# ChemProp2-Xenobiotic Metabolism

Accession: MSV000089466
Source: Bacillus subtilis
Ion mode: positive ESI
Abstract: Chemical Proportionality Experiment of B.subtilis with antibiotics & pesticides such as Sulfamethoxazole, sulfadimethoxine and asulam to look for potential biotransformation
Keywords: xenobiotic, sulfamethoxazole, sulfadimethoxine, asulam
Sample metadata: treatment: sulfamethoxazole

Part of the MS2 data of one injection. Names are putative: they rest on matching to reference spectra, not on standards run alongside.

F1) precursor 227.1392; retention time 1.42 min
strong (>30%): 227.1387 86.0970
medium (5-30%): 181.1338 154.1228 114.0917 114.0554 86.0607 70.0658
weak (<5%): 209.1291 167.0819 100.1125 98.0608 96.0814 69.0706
C11H19N2O3+; most likely C11H18N2O3 as [M+H]+. No structure assigned. Likely class: Carboxylic acids and derivatives. Estimated probability 0.82.
Possible structures for C11H18N2O3 [M+H]+ (probability): cyclo(L-Leu-L-4-Hyp), CC(C)CC1NC(=O)C2CC(O)CN2C1=O 0.15 | CC(C)CC1NC(=O)C2C(O)CCN2C1=O 0.11 | CCC(C)C1NC(=O)C2CC(O)CN2C1=O 0.06 | CCC(C)C1NC(=O)C2C(O)CCN2C1=O 0.04 | CC(C)CC1N=C(O)C2CCC(O)N2C1=O 0.03 | not listed 0.61
Peaks: 227.1387 = C11H19N2O3+ (precursor) | 181.1338 = C10H17N2O+ (CH2O2 lost) | 154.1228 = C9H16NO+ (C2H3NO2 lost) | 114.0917 = C6H12NO+ | 114.0554 = C5H8NO2+ | 86.0970 = C5H12N+ | 86.0607 = C4H8NO+ | 70.0658 = C4H8N+ | 69.0706 = C5H9+

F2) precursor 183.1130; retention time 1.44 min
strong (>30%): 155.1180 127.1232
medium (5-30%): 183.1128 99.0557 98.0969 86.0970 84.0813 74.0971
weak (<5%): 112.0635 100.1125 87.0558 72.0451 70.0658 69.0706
The ion is C9H15N2O2+. Likely class: Carboxylic acids and derivatives. Estimated probability 0.97.
Possible structures for C9H14N2O2 [M+H]+ (probability): Cyclo(dehydroala-Leu), C=C1NC(=O)C(CC(C)C)NC1=O 0.22 | Cyclo-(dehydroAla-Ile), C=C1NC(=O)C(C(C)CC)NC1=O 0.04 | not listed 0.74
Peaks: 183.1128 = C9H15N2O2+ (precursor) | 155.1180 = C8H15N2O+ (CO lost) | 127.1232 = C7H15N2+ (C2O2 lost) | 99.0557 = C4H7N2O+ (C5H8O lost) | 98.0969 = C6H12N+ (C3H3NO2 lost) | 86.0970 = C5H12N+ (C4H3NO2 lost) | 84.0813 = C5H10N+ (C4H5NO2 lost) | 74.0971 = C4H12N+ | 69.0706 = C5H9+

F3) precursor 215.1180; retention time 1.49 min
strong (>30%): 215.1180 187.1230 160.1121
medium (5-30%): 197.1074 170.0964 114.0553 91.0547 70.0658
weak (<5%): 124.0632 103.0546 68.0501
The ion is C13H15N2O+. Estimated probability 0.97.
Peaks: 215.1180 = C13H15N2O+ (precursor) | 197.1074 = C13H13N2+ (H2O lost) | 187.1230 = C12H15N2+ (CO lost) | 170.0964 = C12H12N+ (CH3NO lost) | 160.1121 = C11H14N+ (C2HNO lost) | 91.0547 = C7H7+ | 70.0658 = C4H8N+

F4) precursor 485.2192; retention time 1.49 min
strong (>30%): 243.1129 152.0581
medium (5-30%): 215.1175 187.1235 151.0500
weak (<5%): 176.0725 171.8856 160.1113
The ion is C28H29N4O4+. Estimated probability 0.92.
Peaks: 243.1129 = C14H15N2O2+ | 215.1175 = C13H15N2O+ | 187.1235 = C12H15N2+ | 152.0581 = C7H8N2O2+• | 151.0500 = C7H7N2O2+

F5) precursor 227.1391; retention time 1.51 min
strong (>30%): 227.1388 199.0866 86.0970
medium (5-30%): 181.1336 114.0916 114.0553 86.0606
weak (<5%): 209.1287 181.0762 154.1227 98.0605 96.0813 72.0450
C11H19N2O3+; most likely C11H18N2O3 as [M+H]+. No structure assigned. Likely class: Carboxylic acids and derivatives. Estimated probability 0.96.
Possible structures for C11H18N2O3 [M+H]+ (probability): CC(C)CC1NC(=O)C2C(O)CCN2C1=O 0.10 | CC(C)CC1N=C(O)C2CCC(O)N2C1=O 0.09 | cyclo(L-Leu-L-4-Hyp), CC(C)CC1NC(=O)C2CC(O)CN2C1=O 0.04 | not listed 0.77
Peaks: 227.1388 = C11H19N2O3+ (precursor) | 181.1336 = C10H17N2O+ (CH2O2 lost) | 154.1227 = C9H16NO+ (C2H3NO2 lost) | 114.0916 = C6H12NO+ | 114.0553 = C5H8NO2+ | 86.0970 = C5H12N+ | 86.0606 = C4H8NO+

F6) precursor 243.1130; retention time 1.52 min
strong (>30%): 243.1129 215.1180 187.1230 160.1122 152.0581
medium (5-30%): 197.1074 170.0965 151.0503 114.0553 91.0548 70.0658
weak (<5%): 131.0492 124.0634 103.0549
The ion is C14H15N2O2+. Estimated probability 1.00.
Peaks: 243.1129 = C14H15N2O2+ (precursor) | 215.1180 = C13H15N2O+ (CO lost) | 197.1074 = C13H13N2+ (CH2O2 lost) | 187.1230 = C12H15N2+ (C2O2 lost) | 170.0965 = C12H12N+ (C2H3NO2 lost) | 160.1122 = C11H14N+ (C3HNO2 lost) | 152.0581 = C7H8N2O2+• | 151.0503 = C7H7N2O2+ (C7H8 lost) | 114.0553 = C5H8NO2+ | 91.0548 = C7H7+ | 70.0658 = C4H8N+

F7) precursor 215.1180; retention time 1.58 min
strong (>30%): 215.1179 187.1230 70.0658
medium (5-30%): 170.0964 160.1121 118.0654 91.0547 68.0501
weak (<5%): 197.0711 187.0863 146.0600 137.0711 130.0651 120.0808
The ion is C13H15N2O+. May be an in-source fragment. Estimated probability 0.99.
Peaks: 215.1179 = C13H15N2O+ (precursor) | 187.1230 = C12H15N2+ (CO lost) | 170.0964 = C12H12N+ (CH3NO lost) | 160.1121 = C11H14N+ (C2HNO lost) | 146.0600 = C9H8NO+ (C4H7N lost) | 118.0654 = C8H8N+ (C5H7NO lost) | 91.0547 = C7H7+ | 70.0658 = C4H8N+ | 68.0501 = C4H6N+

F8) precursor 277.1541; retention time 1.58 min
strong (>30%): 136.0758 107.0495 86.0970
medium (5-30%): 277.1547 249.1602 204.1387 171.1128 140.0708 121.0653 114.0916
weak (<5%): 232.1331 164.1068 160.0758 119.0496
Cyclo(Tyr-Leu), C15H20N2O3, [M+H]+, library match (level 2). SMILES C(C(C)C)C1NC(=O)C(Cc2ccc(O)cc2)NC1=O Stereochemistry is not determined. Class: Organic acids and derivatives / Carboxylic acids and derivatives.
Peaks: 277.1547 = C15H21N2O3+ (precursor) | 249.1602 = C14H21N2O2+ (CO lost) | 232.1331 = C14H18NO2+ (CH3NO lost) | 204.1387 = C13H18NO+ (C2H3NO2 lost) | 171.1128 = C8H15N2O2+ | 136.0758 = C8H10NO+ | 121.0653 = C8H9O+ | 119.0496 = C8H7O+ | 114.0916 = C6H12NO+ | 107.0495 = C7H7O+ | 86.0970 = C5H12N+

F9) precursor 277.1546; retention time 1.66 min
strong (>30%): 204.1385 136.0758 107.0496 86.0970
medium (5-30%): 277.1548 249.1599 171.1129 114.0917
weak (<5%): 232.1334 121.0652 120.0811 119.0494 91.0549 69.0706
Neutral formula C15H20N2O3 ([M+H]+); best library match Cyclo(Tyr-Leu), SMILES CC(C)CC1NC(=O)C(Cc2ccc(O)cc2)NC1=O. A positional isomer or stereoisomer could give the same spectrum. Belongs to Organic acids and derivatives / Carboxylic acids and derivatives.
Peaks: 277.1548 = C15H21N2O3+ (precursor) | 249.1599 = C14H21N2O2+ (CO lost) | 232.1334 = C14H18NO2+ (CH3NO lost) | 204.1385 = C13H18NO+ (C2H3NO2 lost) | 171.1129 = C8H15N2O2+ | 136.0758 = C8H10NO+ | 121.0652 = C8H9O+ | 119.0494 = C8H7O+ | 114.0917 = C6H12NO+ | 107.0496 = C7H7O+ | 91.0549 = C7H7+ | 86.0970 = C5H12N+ | 69.0706 = C5H9+

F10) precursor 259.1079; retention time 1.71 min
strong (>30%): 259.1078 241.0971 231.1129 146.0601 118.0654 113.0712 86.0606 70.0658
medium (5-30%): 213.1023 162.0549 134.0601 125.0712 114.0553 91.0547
The ion is C14H15N2O3+. Estimated probability 1.00.
Peaks: 259.1078 = C14H15N2O3+ (precursor) | 241.0971 = C14H13N2O2+ (H2O lost) | 231.1129 = C13H15N2O2+ (CO lost) | 213.1023 = C13H13N2O+ (CH2O2 lost) | 162.0549 = C9H8NO2+ (C5H7NO lost) | 146.0601 = C9H8NO+ | 134.0601 = C8H8NO+ | 125.0712 = C6H9N2O+ | 118.0654 = C8H8N+ | 114.0553 = C5H8NO2+ | 113.0712 = C5H9N2O+ | 91.0547 = C7H7+ | 86.0606 = C4H8NO+ | 70.0658 = C4H8N+

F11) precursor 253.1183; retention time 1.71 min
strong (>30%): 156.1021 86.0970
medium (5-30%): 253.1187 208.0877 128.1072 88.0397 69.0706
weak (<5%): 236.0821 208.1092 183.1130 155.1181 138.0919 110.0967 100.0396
The ion is C12H17N2O4+. Likely class: Carboxylic acids and derivatives. Estimated probability 0.98.
Peaks: 253.1187 = C12H17N2O4+ (precursor) | 183.1130 = C9H15N2O2+ (C3H2O2 lost) | 156.1021 = C8H14NO2+ (C4H3NO2 lost) | 128.1072 = C7H14NO+ | 88.0397 = C3H6NO2+ | 86.0970 = C5H12N+ | 69.0706 = C5H9+

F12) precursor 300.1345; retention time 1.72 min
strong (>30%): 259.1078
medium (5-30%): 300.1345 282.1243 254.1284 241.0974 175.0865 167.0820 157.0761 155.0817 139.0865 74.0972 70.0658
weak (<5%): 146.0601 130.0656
Tentative composition C16H18N3O3+. Estimated probability 0.74.
Peaks: 300.1345 = C16H18N3O3+ (precursor) | 282.1243 = C16H16N3O2+ (H2O lost) | 259.1078 = C14H15N2O3+ (C2H3N lost) | 254.1284 = C15H16N3O+ (CH2O2 lost) | 241.0974 = C14H13N2O2+ (C2H5NO lost) | 175.0865 = C10H11N2O+ | 167.0820 = C8H11N2O2+ | 157.0761 = C10H9N2+ | 155.0817 = C7H11N2O2+ | 139.0865 = C7H11N2O+ | 74.0972 = C4H12N+ | 70.0658 = C4H8N+
